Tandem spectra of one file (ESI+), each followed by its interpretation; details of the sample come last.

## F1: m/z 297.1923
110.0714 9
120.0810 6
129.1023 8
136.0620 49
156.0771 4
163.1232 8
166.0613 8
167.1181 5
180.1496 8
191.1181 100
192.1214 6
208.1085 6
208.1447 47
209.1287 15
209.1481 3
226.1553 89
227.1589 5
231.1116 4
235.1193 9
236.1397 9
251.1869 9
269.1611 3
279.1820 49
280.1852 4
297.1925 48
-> Ion formula probably C14H25N4O3+. Eluted at 70 s.
Peaks:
- 110.0714 C5H8N3+ (C9H17NO3 lost)
- 163.1232 C10H15N2+ (C4H10N2O3 lost)
- 166.0613 C7H8N3O2+ (C7H17NO lost)
- 167.1181 C9H15N2O+ (C5H10N2O2 lost)
- 180.1496 C10H18N3+ (C4H7NO3 lost)
- 191.1181 C11H15N2O+ (C3H10N2O2 lost)
- 208.1085 C10H14N3O2+ (C4H11NO lost)
- 208.1447 C11H18N3O+ (C3H7NO2 lost)
- 209.1287 C11H17N2O2+ (C3H8N2O lost)
- 226.1553 C11H20N3O2+ (C3H5NO lost)
- 235.1193 C11H15N4O2+ (C3H10O lost)
- 236.1397 C12H18N3O2+ (C2H7NO lost)
- 251.1869 C13H23N4O+ (CH2O2 lost)
- 279.1820 C14H23N4O2+ (H2O lost)
- 297.1925 precursor

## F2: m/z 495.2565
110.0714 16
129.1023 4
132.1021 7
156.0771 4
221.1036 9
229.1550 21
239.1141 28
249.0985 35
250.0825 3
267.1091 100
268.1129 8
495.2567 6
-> The ion is C22H35N6O7+. Eluted at 53 s.
Peaks:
- 110.0714 C5H8N3+
- 132.1021 C6H14NO2+
- 156.0771 C6H10N3O2+
- 221.1036 C10H13N4O2+
- 229.1550 C11H21N2O3+
- 239.1141 C10H15N4O3+
- 249.0985 C11H13N4O3+
- 267.1091 C11H15N4O4+
- 495.2567 precursor

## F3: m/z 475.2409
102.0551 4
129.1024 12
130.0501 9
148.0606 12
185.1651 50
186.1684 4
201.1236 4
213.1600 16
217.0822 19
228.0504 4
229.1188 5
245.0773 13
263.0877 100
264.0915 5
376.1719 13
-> Likely formula C20H34N4O9 ([M+H]+, ion C20H35N4O9+). Class: Polypeptides. Eluted at 42 s.
Peaks:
- 130.0501 C5H8NO3+
- 148.0606 C5H10NO4+
- 185.1651 C10H21N2O+
- 213.1600 C11H21N2O2+
- 217.0822 C8H13N2O5+
- 228.0504 C9H10NO6+
- 229.1188 C10H17N2O4+
- 245.0773 C9H13N2O6+
- 263.0877 C9H15N2O7+
- 376.1719 C15H26N3O8+ (C5H9NO lost)

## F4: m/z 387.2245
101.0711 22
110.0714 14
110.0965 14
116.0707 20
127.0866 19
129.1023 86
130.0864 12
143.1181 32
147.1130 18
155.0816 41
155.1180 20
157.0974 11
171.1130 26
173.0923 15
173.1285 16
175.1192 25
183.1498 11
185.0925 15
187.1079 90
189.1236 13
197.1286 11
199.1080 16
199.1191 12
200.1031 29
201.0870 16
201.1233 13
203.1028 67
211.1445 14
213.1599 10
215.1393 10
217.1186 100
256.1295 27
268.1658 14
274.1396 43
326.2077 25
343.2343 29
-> Likely formula C17H30N4O6 ([M+H]+, ion C17H31N4O6+). Eluted at 55 s.
Peaks:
- 101.0711 C4H9N2O+
- 110.0714 C5H8N3+
- 110.0965 C7H12N+
- 116.0707 C5H10NO2+
- 127.0866 C6H11N2O+
- 130.0864 C6H12NO2+
- 143.1181 C7H15N2O+
- 147.1130 C6H15N2O2+
- 155.0816 C7H11N2O2+
- 155.1180 C8H15N2O+
- 157.0974 C7H13N2O2+
- 171.1130 C8H15N2O2+
- 173.0923 C7H13N2O3+
- 173.1285 C8H17N2O2+
- 175.1192 C6H15N4O2+
- 183.1498 C10H19N2O+
- 185.0925 C8H13N2O3+
- 187.1079 C8H15N2O3+
- 189.1236 C8H17N2O3+ (C9H14N2O3 lost)
- 197.1286 C10H17N2O2+ (C7H14N2O4 lost)
- 199.1080 C9H15N2O3+ (C8H16N2O3 lost)
- 199.1191 C8H15N4O2+ (C9H16O4 lost)
- 200.1031 C8H14N3O3+ (C9H17NO3 lost)
- 201.0870 C8H13N2O4+ (C9H18N2O2 lost)
- 201.1233 C9H17N2O3+ (C8H14N2O3 lost)
- 203.1028 C8H15N2O4+ (C9H16N2O2 lost)
- 211.1445 C11H19N2O2+ (C6H12N2O4 lost)
- 213.1599 C11H21N2O2+ (C6H10N2O4 lost)
- 215.1393 C10H19N2O3+ (C7H12N2O3 lost)
- 217.1186 C9H17N2O4+ (C8H14N2O2 lost)
- 256.1295 C11H18N3O4+ (C6H13NO2 lost)
- 268.1658 C13H22N3O3+ (C4H9NO3 lost)
- 274.1396 C11H20N3O5+ (C6H11NO lost)
- 326.2077 C16H28N3O4+ (CH3NO2 lost)
- 343.2343 C16H31N4O4+ (CO2 lost)

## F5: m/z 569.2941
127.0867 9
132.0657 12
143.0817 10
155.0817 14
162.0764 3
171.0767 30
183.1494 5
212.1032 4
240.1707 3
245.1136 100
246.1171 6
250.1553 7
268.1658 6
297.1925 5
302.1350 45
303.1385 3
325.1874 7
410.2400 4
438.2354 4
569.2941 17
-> Likely formula C25H40N6O9 ([M+H]+, ion C25H41N6O9+). Class: Polypeptides. Eluted at 66 s.
Peaks:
- 127.0867 C6H11N2O+
- 132.0657 C5H10NO3+
- 143.0817 C6H11N2O2+
- 155.0817 C7H11N2O2+
- 171.0767 C7H11N2O3+
- 183.1494 C10H19N2O+
- 245.1136 C10H17N2O5+
- 250.1553 C13H20N3O2+
- 268.1658 C13H22N3O3+
- 297.1925 C14H25N4O3+
- 302.1350 C12H20N3O6+
- 325.1874 C15H25N4O4+
- 438.2354 C20H32N5O6+ (C5H9NO3 lost)
- 569.2941 precursor

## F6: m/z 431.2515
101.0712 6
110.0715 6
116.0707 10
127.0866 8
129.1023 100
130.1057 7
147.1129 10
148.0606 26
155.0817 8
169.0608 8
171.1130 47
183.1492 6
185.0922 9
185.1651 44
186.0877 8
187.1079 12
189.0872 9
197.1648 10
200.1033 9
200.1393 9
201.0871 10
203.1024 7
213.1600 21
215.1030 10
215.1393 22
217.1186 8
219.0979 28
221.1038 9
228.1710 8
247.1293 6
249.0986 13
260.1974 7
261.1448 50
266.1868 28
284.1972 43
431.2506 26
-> Likely formula C19H34N4O7 ([M+H]+, ion C19H35N4O7+). Eluted at 50 s.
Peaks:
- 101.0712 C4H9N2O+
- 110.0715 C5H8N3+
- 116.0707 C5H10NO2+
- 127.0866 C6H11N2O+
- 147.1129 C6H15N2O2+
- 148.0606 C5H10NO4+
- 155.0817 C7H11N2O2+
- 169.0608 C7H9N2O3+
- 171.1130 C8H15N2O2+
- 183.1492 C10H19N2O+
- 185.0922 C8H13N2O3+
- 185.1651 C10H21N2O+
- 186.0877 C7H12N3O3+
- 187.1079 C8H15N2O3+
- 189.0872 C7H13N2O4+
- 197.1648 C11H21N2O+
- 200.1033 C8H14N3O3+
- 200.1393 C9H18N3O2+
- 201.0871 C8H13N2O4+
- 203.1024 C8H15N2O4+
- 213.1600 C11H21N2O2+
- 215.1030 C9H15N2O4+
- 215.1393 C10H19N2O3+
- 217.1186 C9H17N2O4+
- 219.0979 C8H15N2O5+
- 228.1710 C11H22N3O2+
- 247.1293 C10H19N2O5+ (C9H16N2O2 lost)
- 260.1974 C12H26N3O3+ (C7H9NO4 lost)
- 261.1448 C11H21N2O5+ (C8H14N2O2 lost)
- 266.1868 C14H24N3O2+ (C5H11NO5 lost)
- 284.1972 C14H26N3O3+ (C5H9NO4 lost)
- 431.2506 precursor

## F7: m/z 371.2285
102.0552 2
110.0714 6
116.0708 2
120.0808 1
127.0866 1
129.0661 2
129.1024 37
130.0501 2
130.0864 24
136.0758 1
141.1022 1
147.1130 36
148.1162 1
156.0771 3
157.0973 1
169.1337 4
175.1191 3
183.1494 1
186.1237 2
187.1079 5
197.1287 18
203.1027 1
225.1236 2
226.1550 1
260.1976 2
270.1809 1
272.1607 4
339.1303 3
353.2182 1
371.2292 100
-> Likely formula C17H30N4O5 ([M+H]+, ion C17H31N4O5+). Eluted at 43 s.
Peaks:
- 102.0552 C4H8NO2+
- 110.0714 C5H8N3+
- 116.0708 C5H10NO2+
- 127.0866 C6H11N2O+
- 129.0661 C5H9N2O2+
- 130.0501 C5H8NO3+
- 130.0864 C6H12NO2+
- 147.1130 C6H15N2O2+
- 156.0771 C6H10N3O2+
- 169.1337 C9H17N2O+
- 175.1191 C6H15N4O2+ (C11H16O3 lost)
- 186.1237 C8H16N3O2+ (C9H15NO3 lost)
- 187.1079 C8H15N2O3+ (C9H16N2O2 lost)
- 197.1287 C10H17N2O2+ (C7H14N2O3 lost)
- 225.1236 C11H17N2O3+ (C6H14N2O2 lost)
- 260.1976 C12H26N3O3+ (C5H5NO2 lost)
- 272.1607 C12H22N3O4+ (C5H9NO lost)
- 353.2182 C17H29N4O4+ (H2O lost)
- 371.2292 precursor
Possible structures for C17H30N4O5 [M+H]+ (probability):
- Pyroglutamylisoleucyllysine, CCC(C)C(NC(=O)C1CCC(=O)N1)C(=O)NC(CCCCN)C(=O)O (24%)
- PyroGlu-Leu-Lys, CC(C)CC(NC(=O)C1CCC(=O)N1)C(=O)NC(CCCCN)C(=O)O (18%)
- other (58%)

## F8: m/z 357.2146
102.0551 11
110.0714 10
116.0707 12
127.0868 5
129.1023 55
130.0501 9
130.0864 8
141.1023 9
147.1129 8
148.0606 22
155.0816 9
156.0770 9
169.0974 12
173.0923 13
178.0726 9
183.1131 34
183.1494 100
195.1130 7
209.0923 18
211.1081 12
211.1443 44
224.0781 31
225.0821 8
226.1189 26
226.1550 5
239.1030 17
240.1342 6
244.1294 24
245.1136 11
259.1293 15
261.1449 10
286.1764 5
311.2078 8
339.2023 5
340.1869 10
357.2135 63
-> Likely formula C16H28N4O5 ([M+H]+, ion C16H29N4O5+). Eluted at 46 s.
Peaks:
- 102.0551 C4H8NO2+
- 110.0714 C5H8N3+
- 116.0707 C5H10NO2+
- 127.0868 C6H11N2O+
- 130.0501 C5H8NO3+
- 130.0864 C6H12NO2+
- 141.1023 C7H13N2O+
- 147.1129 C6H15N2O2+
- 148.0606 C5H10NO4+
- 155.0816 C7H11N2O2+
- 156.0770 C6H10N3O2+
- 169.0974 C8H13N2O2+ (C8H16N2O3 lost)
- 173.0923 C7H13N2O3+ (C9H16N2O2 lost)
- 183.1131 C9H15N2O2+ (C7H14N2O3 lost)
- 183.1494 C10H19N2O+ (C6H10N2O4 lost)
- 195.1130 C10H15N2O2+ (C6H14N2O3 lost)
- 209.0923 C10H13N2O3+ (C6H16N2O2 lost)
- 211.1081 C10H15N2O3+ (C6H14N2O2 lost)
- 211.1443 C11H19N2O2+ (C5H10N2O3 lost)
- 226.1189 C10H16N3O3+ (C6H13NO2 lost)
- 226.1550 C11H20N3O2+ (C5H9NO3 lost)
- 239.1030 C11H15N2O4+ (C5H14N2O lost)
- 240.1342 C11H18N3O3+ (C5H11NO2 lost)
- 244.1294 C10H18N3O4+ (C6H11NO lost)
- 245.1136 C10H17N2O5+ (C6H12N2 lost)
- 259.1293 C11H19N2O5+ (C5H10N2 lost)
- 261.1449 C11H21N2O5+ (C5H8N2 lost)
- 286.1764 C13H24N3O4+ (C3H5NO lost)
- 311.2078 C15H27N4O3+ (CH2O2 lost)
- 339.2023 C16H27N4O4+ (H2O lost)
- 340.1869 C16H26N3O5+ (NH3 lost)
- 357.2135 precursor

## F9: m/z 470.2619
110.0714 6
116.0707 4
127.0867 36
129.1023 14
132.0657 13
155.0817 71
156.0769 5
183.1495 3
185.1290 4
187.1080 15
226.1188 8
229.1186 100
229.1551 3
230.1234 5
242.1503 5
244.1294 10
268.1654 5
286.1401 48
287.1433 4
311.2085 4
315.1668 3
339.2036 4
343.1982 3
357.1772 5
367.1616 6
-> Likely formula C21H35N5O7 ([M+H]+, ion C21H36N5O7+). Class: Polypeptides. Eluted at 47 s.
Peaks:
- 110.0714 C5H8N3+
- 127.0867 C6H11N2O+
- 132.0657 C5H10NO3+
- 155.0817 C7H11N2O2+
- 156.0769 C6H10N3O2+
- 185.1290 C9H17N2O2+
- 187.1080 C8H15N2O3+
- 226.1188 C10H16N3O3+
- 229.1186 C10H17N2O4+
- 242.1503 C11H20N3O3+
- 244.1294 C10H18N3O4+
- 268.1654 C13H22N3O3+
- 286.1401 C12H20N3O5+ (C9H16N2O2 lost)
- 311.2085 C15H27N4O3+ (C6H9NO4 lost)
- 339.2036 C16H27N4O4+ (C5H9NO3 lost)
- 357.1772 C15H25N4O6+ (C6H11NO lost)
- 367.1616 C16H23N4O6+ (C5H13NO lost)

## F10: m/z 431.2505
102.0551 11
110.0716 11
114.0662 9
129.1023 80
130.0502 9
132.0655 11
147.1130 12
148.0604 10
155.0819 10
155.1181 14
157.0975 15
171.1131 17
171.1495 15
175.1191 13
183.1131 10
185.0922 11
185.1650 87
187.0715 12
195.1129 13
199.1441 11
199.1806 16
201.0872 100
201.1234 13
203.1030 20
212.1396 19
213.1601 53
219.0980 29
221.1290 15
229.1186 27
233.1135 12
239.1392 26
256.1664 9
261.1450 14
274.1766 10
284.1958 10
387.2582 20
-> Likely formula C19H34N4O7 ([M+H]+, ion C19H35N4O7+). Eluted at 61 s.
Peaks:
- 102.0551 C4H8NO2+
- 110.0716 C5H8N3+
- 114.0662 C4H8N3O+
- 130.0502 C5H8NO3+
- 132.0655 C5H10NO3+
- 147.1130 C6H15N2O2+
- 148.0604 C5H10NO4+
- 155.0819 C7H11N2O2+
- 155.1181 C8H15N2O+
- 157.0975 C7H13N2O2+
- 171.1131 C8H15N2O2+
- 171.1495 C9H19N2O+
- 175.1191 C6H15N4O2+
- 183.1131 C9H15N2O2+
- 185.0922 C8H13N2O3+
- 185.1650 C10H21N2O+
- 187.0715 C7H11N2O4+
- 195.1129 C10H15N2O2+
- 199.1441 C10H19N2O2+
- 199.1806 C11H23N2O+
- 201.0872 C8H13N2O4+
- 201.1234 C9H17N2O3+
- 203.1030 C8H15N2O4+
- 212.1396 C10H18N3O2+
- 213.1601 C11H21N2O2+
- 219.0980 C8H15N2O5+
- 221.1290 C12H17N2O2+
- 229.1186 C10H17N2O4+
- 233.1135 C9H17N2O5+ (C10H18N2O2 lost)
- 239.1392 C12H19N2O3+ (C7H16N2O4 lost)
- 256.1664 C12H22N3O3+ (C7H13NO4 lost)
- 261.1450 C11H21N2O5+ (C8H14N2O2 lost)
- 274.1766 C12H24N3O4+ (C7H11NO3 lost)

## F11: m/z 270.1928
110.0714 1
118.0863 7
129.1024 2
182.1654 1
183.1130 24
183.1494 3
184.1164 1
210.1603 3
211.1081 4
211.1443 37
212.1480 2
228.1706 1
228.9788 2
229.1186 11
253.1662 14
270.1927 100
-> Likely formula C12H23N5O2 ([M+H]+, ion C12H24N5O2+). Eluted at 56 s.
Peaks:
- 118.0863 C5H12NO2+ (C7H12N4 lost)
- 183.1130 C9H15N2O2+ (C3H9N3 lost)
- 183.1494 C10H19N2O+ (C2H5N3O lost)
- 210.1603 C11H20N3O+ (CH4N2O lost)
- 211.1443 C11H19N2O2+ (CH5N3 lost)
- 253.1662 C12H21N4O2+ (NH3 lost)
- 270.1927 precursor
Possible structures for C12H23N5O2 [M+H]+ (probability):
- cyclo(L-Leu-Arg), CC(C)CC1NC(=O)C(CCCNC(=N)N)NC1=O (50%)
- CCC(C)C1NC(=O)C(CCCNC(=N)N)NC1=O (in silico) (6%)
- other (44%)

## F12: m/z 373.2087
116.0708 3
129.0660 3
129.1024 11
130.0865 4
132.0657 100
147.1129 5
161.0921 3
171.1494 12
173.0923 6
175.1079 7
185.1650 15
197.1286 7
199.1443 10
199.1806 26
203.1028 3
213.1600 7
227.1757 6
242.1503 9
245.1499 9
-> Likely formula C16H28N4O6 ([M+H]+, ion C16H29N4O6+). Class: Carboxylic acids and derivatives. Eluted at 68 s.
Peaks:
- 130.0865 C6H12NO2+
- 132.0657 C5H10NO3+
- 147.1129 C6H15N2O2+
- 171.1494 C9H19N2O+
- 173.0923 C7H13N2O3+
- 175.1079 C7H15N2O3+ (C9H14N2O3 lost)
- 185.1650 C10H21N2O+ (C6H8N2O5 lost)
- 197.1286 C10H17N2O2+ (C6H12N2O4 lost)
- 199.1443 C10H19N2O2+ (C6H10N2O4 lost)
- 199.1806 C11H23N2O+ (C5H6N2O5 lost)
- 213.1600 C11H21N2O2+ (C5H8N2O4 lost)
- 227.1757 C12H23N2O2+ (C4H6N2O4 lost)
- 242.1503 C11H20N3O3+ (C5H9NO3 lost)
- 245.1499 C11H21N2O4+ (C5H8N2O2 lost)

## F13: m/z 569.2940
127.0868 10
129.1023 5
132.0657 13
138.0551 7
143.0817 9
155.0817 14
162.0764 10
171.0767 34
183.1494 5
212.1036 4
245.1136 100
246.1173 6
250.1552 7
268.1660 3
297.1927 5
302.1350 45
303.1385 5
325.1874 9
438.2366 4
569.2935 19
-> Likely formula C25H40N6O9 ([M+H]+, ion C25H41N6O9+). Class: Polypeptides. Eluted at 55 s.
Peaks:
- 127.0868 C6H11N2O+
- 132.0657 C5H10NO3+
- 138.0551 C7H8NO2+
- 143.0817 C6H11N2O2+
- 155.0817 C7H11N2O2+
- 162.0764 C6H12NO4+
- 171.0767 C7H11N2O3+
- 183.1494 C10H19N2O+
- 212.1036 C9H14N3O3+
- 245.1136 C10H17N2O5+
- 250.1552 C13H20N3O2+
- 297.1927 C14H25N4O3+
- 302.1350 C12H20N3O6+
- 325.1874 C15H25N4O4+
- 569.2935 precursor

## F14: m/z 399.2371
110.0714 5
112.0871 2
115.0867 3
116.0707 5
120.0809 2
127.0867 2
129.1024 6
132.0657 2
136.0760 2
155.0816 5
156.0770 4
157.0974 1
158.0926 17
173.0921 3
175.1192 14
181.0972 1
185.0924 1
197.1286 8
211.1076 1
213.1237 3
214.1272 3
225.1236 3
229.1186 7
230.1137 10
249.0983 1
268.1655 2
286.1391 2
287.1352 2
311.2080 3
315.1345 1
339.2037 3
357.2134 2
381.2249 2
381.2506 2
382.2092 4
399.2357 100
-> Likely formula C17H30N6O5 ([M+H]+, ion C17H31N6O5+). Eluted at 43 s.
Peaks:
- 110.0714 C5H8N3+
- 112.0871 C5H10N3+
- 115.0867 C5H11N2O+
- 116.0707 C5H10NO2+
- 127.0867 C6H11N2O+
- 132.0657 C5H10NO3+
- 136.0760 C8H10NO+
- 155.0816 C7H11N2O2+
- 156.0770 C6H10N3O2+
- 157.0974 C7H13N2O2+
- 158.0926 C6H12N3O2+
- 173.0921 C7H13N2O3+
- 175.1192 C6H15N4O2+
- 181.0972 C9H13N2O2+
- 185.0924 C8H13N2O3+
- 197.1286 C10H17N2O2+
- 211.1076 C10H15N2O3+ (C7H16N4O2 lost)
- 213.1237 C10H17N2O3+ (C7H14N4O2 lost)
- 225.1236 C11H17N2O3+ (C6H14N4O2 lost)
- 229.1186 C10H17N2O4+ (C7H14N4O lost)
- 230.1137 C9H16N3O4+ (C8H15N3O lost)
- 268.1655 C13H22N3O3+ (C4H9N3O2 lost)
- 286.1391 C12H20N3O5+ (C5H11N3 lost)
- 287.1352 C11H19N4O5+ (C6H12N2 lost)
- 311.2080 C15H27N4O3+ (C2H4N2O2 lost)
- 339.2037 C16H27N4O4+ (CH4N2O lost)
- 357.2134 C16H29N4O5+ (CH2N2 lost)
- 381.2249 C17H29N6O4+ (H2O lost)
- 382.2092 C17H28N5O5+ (NH3 lost)
- 399.2357 precursor

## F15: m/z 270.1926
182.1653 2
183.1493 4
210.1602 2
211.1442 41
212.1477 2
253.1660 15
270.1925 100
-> Likely formula C12H23N5O2 ([M+H]+, ion C12H24N5O2+). Eluted at 46 s.
Peaks:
- 183.1493 C10H19N2O+ (C2H5N3O lost)
- 210.1602 C11H20N3O+ (CH4N2O lost)
- 211.1442 C11H19N2O2+ (CH5N3 lost)
- 253.1660 C12H21N4O2+ (NH3 lost)
- 270.1925 precursor
Possible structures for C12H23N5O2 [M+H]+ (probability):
- cyclo(L-Leu-Arg), CC(C)CC1NC(=O)C(CCCNC(=N)N)NC1=O (43%)
- CCC(C)C1NC(=O)C(CCCNC(=N)N)NC1=O (in silico) (4%)
- other (53%)

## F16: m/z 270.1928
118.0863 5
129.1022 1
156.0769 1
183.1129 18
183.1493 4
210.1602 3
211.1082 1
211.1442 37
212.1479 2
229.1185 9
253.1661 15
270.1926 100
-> Likely formula C12H23N5O2 ([M+H]+, ion C12H24N5O2+). Class: Carboxylic acids and derivatives. Eluted at 62 s.
Peaks:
- 118.0863 C5H12NO2+ (C7H12N4 lost)
- 183.1129 C9H15N2O2+ (C3H9N3 lost)
- 183.1493 C10H19N2O+ (C2H5N3O lost)
- 210.1602 C11H20N3O+ (CH4N2O lost)
- 211.1442 C11H19N2O2+ (CH5N3 lost)
- 253.1661 C12H21N4O2+ (NH3 lost)
- 270.1926 precursor
Possible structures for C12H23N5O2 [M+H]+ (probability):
- cyclo(L-Leu-Arg), CC(C)CC1NC(=O)C(CCCNC(=N)N)NC1=O (50%)
- CCC(C)C1NC(=O)C(CCCNC(=N)N)NC1=O (in silico) (6%)
- other (44%)

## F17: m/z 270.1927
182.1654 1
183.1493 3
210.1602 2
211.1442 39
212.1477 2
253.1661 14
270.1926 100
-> Likely formula C12H23N5O2 ([M+H]+, ion C12H24N5O2+). Class: Carboxylic acids and derivatives. Eluted at 51 s.
Peaks:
- 183.1493 C10H19N2O+ (C2H5N3O lost)
- 210.1602 C11H20N3O+ (CH4N2O lost)
- 211.1442 C11H19N2O2+ (CH5N3 lost)
- 253.1661 C12H21N4O2+ (NH3 lost)
- 270.1926 precursor
Possible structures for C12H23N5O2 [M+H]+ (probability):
- cyclo(L-Leu-Arg), CC(C)CC1NC(=O)C(CCCNC(=N)N)NC1=O (43%)
- CCC(C)C1NC(=O)C(CCCNC(=N)N)NC1=O (in silico) (4%)
- other (53%)

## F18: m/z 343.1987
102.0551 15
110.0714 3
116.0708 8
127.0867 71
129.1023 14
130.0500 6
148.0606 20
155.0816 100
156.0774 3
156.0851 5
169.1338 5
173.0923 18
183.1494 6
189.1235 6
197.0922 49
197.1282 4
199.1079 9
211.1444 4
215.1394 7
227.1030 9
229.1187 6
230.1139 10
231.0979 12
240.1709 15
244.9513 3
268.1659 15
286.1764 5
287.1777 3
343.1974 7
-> Likely formula C15H26N4O5 ([M+H]+, ion C15H27N4O5+). Class: Polypeptides. Eluted at 45 s.
Peaks:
- 102.0551 C4H8NO2+
- 116.0708 C5H10NO2+
- 127.0867 C6H11N2O+
- 130.0500 C5H8NO3+
- 148.0606 C5H10NO4+ (C10H17N3O lost)
- 155.0816 C7H11N2O2+ (C8H16N2O3 lost)
- 169.1338 C9H17N2O+ (C6H10N2O4 lost)
- 173.0923 C7H13N2O3+ (C8H14N2O2 lost)
- 183.1494 C10H19N2O+ (C5H8N2O4 lost)
- 189.1235 C8H17N2O3+ (C7H10N2O2 lost)
- 197.0922 C9H13N2O3+ (C6H14N2O2 lost)
- 199.1079 C9H15N2O3+ (C6H12N2O2 lost)
- 211.1444 C11H19N2O2+ (C4H8N2O3 lost)
- 215.1394 C10H19N2O3+ (C5H8N2O2 lost)
- 227.1030 C10H15N2O4+ (C5H12N2O lost)
- 229.1187 C10H17N2O4+ (C5H10N2O lost)
- 230.1139 C9H16N3O4+ (C6H11NO lost)
- 231.0979 C9H15N2O5+ (C6H12N2 lost)
- 240.1709 C12H22N3O2+ (C3H5NO3 lost)
- 268.1659 C13H22N3O3+ (C2H5NO2 lost)
- 286.1764 C13H24N3O4+ (C2H3NO lost)
- 343.1974 precursor

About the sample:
Organism or sample type: Bacillus sp. BC15
Mass spectrometer: Q Exactive
Preparation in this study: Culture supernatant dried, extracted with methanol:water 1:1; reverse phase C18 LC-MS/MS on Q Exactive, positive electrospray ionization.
Material: culture supernatant
Extract: methanol-water (1:1)
Medium: R2A
Method: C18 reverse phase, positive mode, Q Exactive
Strain: Bacillus sp. BC15
Study: Populus trees 153 microbial isolates
